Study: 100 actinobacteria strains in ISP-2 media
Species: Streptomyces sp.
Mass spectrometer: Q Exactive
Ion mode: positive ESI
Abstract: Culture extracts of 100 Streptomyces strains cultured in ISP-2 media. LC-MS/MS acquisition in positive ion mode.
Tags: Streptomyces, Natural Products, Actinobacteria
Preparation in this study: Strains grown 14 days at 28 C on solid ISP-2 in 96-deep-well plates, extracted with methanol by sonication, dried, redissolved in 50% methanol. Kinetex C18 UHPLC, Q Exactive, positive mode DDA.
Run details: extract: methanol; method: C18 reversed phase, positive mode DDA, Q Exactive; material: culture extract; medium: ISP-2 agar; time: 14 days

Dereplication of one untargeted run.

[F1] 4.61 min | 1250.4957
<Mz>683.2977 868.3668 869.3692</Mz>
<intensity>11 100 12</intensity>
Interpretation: Unassigned.

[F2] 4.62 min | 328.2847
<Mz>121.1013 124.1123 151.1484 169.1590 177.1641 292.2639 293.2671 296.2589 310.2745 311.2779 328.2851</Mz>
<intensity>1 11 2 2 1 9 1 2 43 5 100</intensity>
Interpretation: Peaks explained: 310.2745 C19H36NO2+, 292.2639 C19H34NO+, 169.1590 C11H21O+, 124.1123 C8H14N+. Likely formula C19H37NO3 ([M+H]+, ion C19H38NO3+). Estimated probability 0.77.

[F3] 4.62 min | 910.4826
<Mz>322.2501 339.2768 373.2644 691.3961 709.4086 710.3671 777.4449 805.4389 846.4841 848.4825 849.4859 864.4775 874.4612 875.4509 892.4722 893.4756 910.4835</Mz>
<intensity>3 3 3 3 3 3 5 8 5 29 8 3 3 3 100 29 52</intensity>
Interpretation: No annotation.

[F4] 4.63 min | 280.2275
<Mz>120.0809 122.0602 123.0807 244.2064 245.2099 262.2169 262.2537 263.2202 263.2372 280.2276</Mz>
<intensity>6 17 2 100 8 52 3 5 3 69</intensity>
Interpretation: Composition C17H30NO2+; not identified further. Estimated probability 0.99.

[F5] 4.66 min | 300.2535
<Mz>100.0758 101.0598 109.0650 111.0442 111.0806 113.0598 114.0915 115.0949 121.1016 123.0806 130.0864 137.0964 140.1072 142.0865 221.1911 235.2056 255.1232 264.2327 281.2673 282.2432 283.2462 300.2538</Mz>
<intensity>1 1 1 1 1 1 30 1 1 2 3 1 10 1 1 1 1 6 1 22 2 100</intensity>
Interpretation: Assigned ions: 282.2432 C17H32NO2+, 264.2327 C17H30NO+, 140.1072 C8H14NO+, 130.0864 C6H12NO2+, 123.0806 C8H11O+, 114.0915 C6H12NO+. Likely formula C17H33NO3 ([M+H]+, ion C17H34NO3+). Estimated probability 0.88.

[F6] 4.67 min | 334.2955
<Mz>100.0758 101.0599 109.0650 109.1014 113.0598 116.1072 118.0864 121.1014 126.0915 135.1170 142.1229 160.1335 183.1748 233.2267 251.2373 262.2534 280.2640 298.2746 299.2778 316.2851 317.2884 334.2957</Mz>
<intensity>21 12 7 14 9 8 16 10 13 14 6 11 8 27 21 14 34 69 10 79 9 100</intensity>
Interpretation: Likely formula C18H39NO4 ([M+H]+, ion C18H40NO4+). Estimated probability 0.90.

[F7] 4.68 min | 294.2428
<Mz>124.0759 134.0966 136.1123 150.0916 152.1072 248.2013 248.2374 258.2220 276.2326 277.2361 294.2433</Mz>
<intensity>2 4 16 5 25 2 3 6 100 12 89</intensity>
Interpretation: Fragment formulas: 276.2326 C18H30NO+, 152.1072 C9H14NO+, 136.1123 C9H14N+. Composition C18H32NO2+; not identified further. Estimated probability 1.00.

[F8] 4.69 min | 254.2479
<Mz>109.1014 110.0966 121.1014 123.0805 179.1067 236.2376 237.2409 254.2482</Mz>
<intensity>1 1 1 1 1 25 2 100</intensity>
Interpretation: Composition C16H32NO+; not identified further. Estimated probability 0.98.

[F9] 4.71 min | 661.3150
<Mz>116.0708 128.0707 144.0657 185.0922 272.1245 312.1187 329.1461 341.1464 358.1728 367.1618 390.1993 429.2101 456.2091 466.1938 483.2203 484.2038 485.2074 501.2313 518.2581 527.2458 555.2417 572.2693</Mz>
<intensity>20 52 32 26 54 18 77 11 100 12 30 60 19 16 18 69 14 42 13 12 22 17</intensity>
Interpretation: Assigned ions: 484.2038 C20H30N5O9+, 128.0707 C6H10NO2+. Likely formula C26H44N8O12 ([M+H]+, ion C26H45N8O12+). Class: Carboxylic acids and derivatives. Estimated probability 0.95.

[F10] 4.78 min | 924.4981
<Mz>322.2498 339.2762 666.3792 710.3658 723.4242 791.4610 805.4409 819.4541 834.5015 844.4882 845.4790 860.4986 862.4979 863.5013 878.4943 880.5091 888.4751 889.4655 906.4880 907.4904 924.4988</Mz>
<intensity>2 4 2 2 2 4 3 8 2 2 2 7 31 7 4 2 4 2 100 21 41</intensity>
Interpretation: Not annotated.

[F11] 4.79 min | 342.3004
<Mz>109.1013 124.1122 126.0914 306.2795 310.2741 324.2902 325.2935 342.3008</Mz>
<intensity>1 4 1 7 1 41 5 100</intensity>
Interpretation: Main product ions: 324.2902 C20H38NO2+, 306.2795 C20H36NO+, 124.1122 C8H14N+. Likely formula C20H39NO3 ([M+H]+, ion C20H40NO3+). Estimated probability 0.94.

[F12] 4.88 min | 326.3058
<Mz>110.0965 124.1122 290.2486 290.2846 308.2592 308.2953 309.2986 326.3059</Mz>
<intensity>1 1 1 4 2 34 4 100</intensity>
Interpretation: Peaks explained: 308.2953 C20H38NO+, 290.2846 C20H36N+. Likely formula C20H39NO2 ([M+H]+, ion C20H40NO2+). Estimated probability 0.92.

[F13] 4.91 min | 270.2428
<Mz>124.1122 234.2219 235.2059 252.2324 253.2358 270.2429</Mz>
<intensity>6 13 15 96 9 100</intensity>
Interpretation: Fragment formulas: 252.2324 C16H30NO+, 235.2059 C16H27O+, 234.2219 C16H28N+, 124.1122 C8H14N+. Likely formula C16H31NO2 ([M+H]+, ion C16H32NO2+). Estimated probability 0.87.
Candidates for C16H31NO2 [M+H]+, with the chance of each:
  CCCCCCCC1CC(O)CC2(CCCCN2)O1 (in silico) (0.12)
  something else (0.88)

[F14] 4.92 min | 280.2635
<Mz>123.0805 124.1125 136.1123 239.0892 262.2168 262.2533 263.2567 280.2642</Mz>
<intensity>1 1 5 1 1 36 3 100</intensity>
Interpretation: Main product ions: 262.2533 C18H32N+, 136.1123 C9H14N+. Likely formula C18H33NO ([M+H]+, ion C18H34NO+). Estimated probability 0.91.
Candidates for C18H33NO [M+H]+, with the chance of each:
  CCCCCCC(C)C=C1CN2CCCC2C(C)(O)C1 (0.17)
  something else (0.83)

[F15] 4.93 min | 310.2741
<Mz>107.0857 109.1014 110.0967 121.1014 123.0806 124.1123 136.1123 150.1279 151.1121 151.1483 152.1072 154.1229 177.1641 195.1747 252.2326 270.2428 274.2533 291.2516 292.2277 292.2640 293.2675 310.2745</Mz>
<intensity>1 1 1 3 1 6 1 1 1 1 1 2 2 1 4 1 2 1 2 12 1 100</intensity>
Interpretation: Fragments: 292.2640 C19H34NO+, 252.2326 C16H30NO+, 177.1641 C13H21+, 154.1229 C9H16NO+, 124.1123 C8H14N+, 121.1014 C9H13+. Composition C19H36NO2+; not identified further. Estimated probability 0.98.

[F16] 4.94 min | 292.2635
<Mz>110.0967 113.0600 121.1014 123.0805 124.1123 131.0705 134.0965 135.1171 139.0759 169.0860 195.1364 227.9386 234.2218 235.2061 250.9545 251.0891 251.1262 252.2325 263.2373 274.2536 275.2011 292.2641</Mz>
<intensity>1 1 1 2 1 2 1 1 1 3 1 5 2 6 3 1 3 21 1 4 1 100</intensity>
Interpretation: Main product ions: 274.2536 C19H32N+, 252.2325 C16H30NO+, 235.2061 C16H27O+, 234.2218 C16H28N+, 134.0965 C9H12N+, 123.0805 C8H11O+. Composition C19H34NO+; not identified further. Estimated probability 0.95.

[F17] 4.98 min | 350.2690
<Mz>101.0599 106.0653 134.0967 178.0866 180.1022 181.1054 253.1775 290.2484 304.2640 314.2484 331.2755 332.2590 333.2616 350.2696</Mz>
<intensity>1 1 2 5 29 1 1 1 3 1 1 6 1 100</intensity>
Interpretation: Fragment formulas: 332.2590 C21H34NO2+, 180.1022 C10H14NO2+. Composition C21H36NO3+; not identified further. Estimated probability 0.98.
Candidates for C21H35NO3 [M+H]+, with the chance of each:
  Neovasipyridone B, CCC(=O)C1=CN(CCC(C)C)C(C(C)=CC(C)CC)C(C)(O)C1=O (0.36)
  2-(dodecylamino)-3-(4-hydroxyphenyl)propanoic acid, CCCCCCCCCCCCNC(Cc1ccc(O)cc1)C(=O)O (0.05)
  CCCCCC(O)C=CC1C2CC(CN2)C1CC=CCCCC(=O)O (0.04)
  something else (0.55)

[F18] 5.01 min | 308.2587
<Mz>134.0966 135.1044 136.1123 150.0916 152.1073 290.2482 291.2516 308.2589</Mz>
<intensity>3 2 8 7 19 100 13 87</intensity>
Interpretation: Main product ions: 290.2482 C19H32NO+, 152.1073 C9H14NO+, 150.0916 C9H12NO+, 136.1123 C9H14N+. Likely formula C19H33NO2 ([M+H]+, ion C19H34NO2+). Estimated probability 0.90.

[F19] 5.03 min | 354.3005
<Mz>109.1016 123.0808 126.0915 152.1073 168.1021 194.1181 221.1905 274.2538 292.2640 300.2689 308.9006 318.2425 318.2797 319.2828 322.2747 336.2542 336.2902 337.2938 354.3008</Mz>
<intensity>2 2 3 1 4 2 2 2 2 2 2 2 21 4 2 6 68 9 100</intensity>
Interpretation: Fragments: 336.2902 C21H38NO2+, 318.2797 C21H36NO+, 168.1021 C9H14NO2+. Likely formula C21H39NO3 ([M+H]+, ion C21H40NO3+). Estimated probability 0.91.

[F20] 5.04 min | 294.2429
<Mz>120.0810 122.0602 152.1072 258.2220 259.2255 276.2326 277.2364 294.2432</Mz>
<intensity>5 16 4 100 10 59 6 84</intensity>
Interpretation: Assigned ions: 276.2326 C18H30NO+, 258.2220 C18H28N+. Composition C18H32NO2+; not identified further. Estimated probability 1.00.

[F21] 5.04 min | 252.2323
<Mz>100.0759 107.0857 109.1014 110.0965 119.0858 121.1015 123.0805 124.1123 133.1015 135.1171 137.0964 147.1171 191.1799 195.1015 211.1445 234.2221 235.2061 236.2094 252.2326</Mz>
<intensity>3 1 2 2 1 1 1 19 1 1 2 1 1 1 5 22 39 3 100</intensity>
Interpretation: Fragments: 235.2061 C16H27O+, 234.2221 C16H28N+. Composition C16H30NO+; not identified further. Estimated probability 1.00.

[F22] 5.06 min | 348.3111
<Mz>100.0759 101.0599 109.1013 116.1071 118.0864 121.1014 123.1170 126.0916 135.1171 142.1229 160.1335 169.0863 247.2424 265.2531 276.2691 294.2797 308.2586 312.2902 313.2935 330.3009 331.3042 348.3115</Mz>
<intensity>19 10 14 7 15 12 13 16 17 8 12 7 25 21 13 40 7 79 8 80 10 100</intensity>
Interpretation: Likely formula C19H41NO4 ([M+H]+, ion C19H42NO4+). Estimated probability 0.98.

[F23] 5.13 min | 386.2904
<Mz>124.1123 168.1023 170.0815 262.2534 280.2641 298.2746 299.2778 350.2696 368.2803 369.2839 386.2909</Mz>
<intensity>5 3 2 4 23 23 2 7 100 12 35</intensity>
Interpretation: Fragment formulas: 368.2803 C21H38NO4+, 350.2696 C21H36NO3+, 298.2746 C18H36NO2+, 280.2641 C18H34NO+. Likely formula C21H39NO5 ([M+H]+, ion C21H40NO5+). Estimated probability 0.74.
Candidates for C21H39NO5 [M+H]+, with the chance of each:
  Mycestericin E, CCCCCCC(=O)CCCCCCC=CCCC(O)C(N)(CO)C(=O)O (0.30)
  something else (0.70)

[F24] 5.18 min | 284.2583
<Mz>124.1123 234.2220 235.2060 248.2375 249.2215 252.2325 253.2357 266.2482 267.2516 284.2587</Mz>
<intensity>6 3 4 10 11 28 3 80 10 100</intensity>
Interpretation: Main product ions: 266.2482 C17H32NO+, 252.2325 C16H30NO+, 249.2215 C17H29O+, 248.2375 C17H30N+. Likely formula C17H33NO2 ([M+H]+, ion C17H34NO2+). Estimated probability 0.88.
Candidates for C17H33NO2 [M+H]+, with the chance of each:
  Streptoaminal-8n, CCCCCCCCC1CC(O)CC2(CCCCN2)O1 (0.11)
  something else (0.89)

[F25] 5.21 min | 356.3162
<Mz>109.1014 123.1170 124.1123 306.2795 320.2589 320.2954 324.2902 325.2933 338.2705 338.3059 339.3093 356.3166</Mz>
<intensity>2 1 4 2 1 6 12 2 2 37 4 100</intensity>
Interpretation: Fragment formulas: 338.3059 C21H40NO2+, 324.2902 C20H38NO2+. Likely formula C21H41NO3 ([M+H]+, ion C21H42NO3+). Estimated probability 0.94.
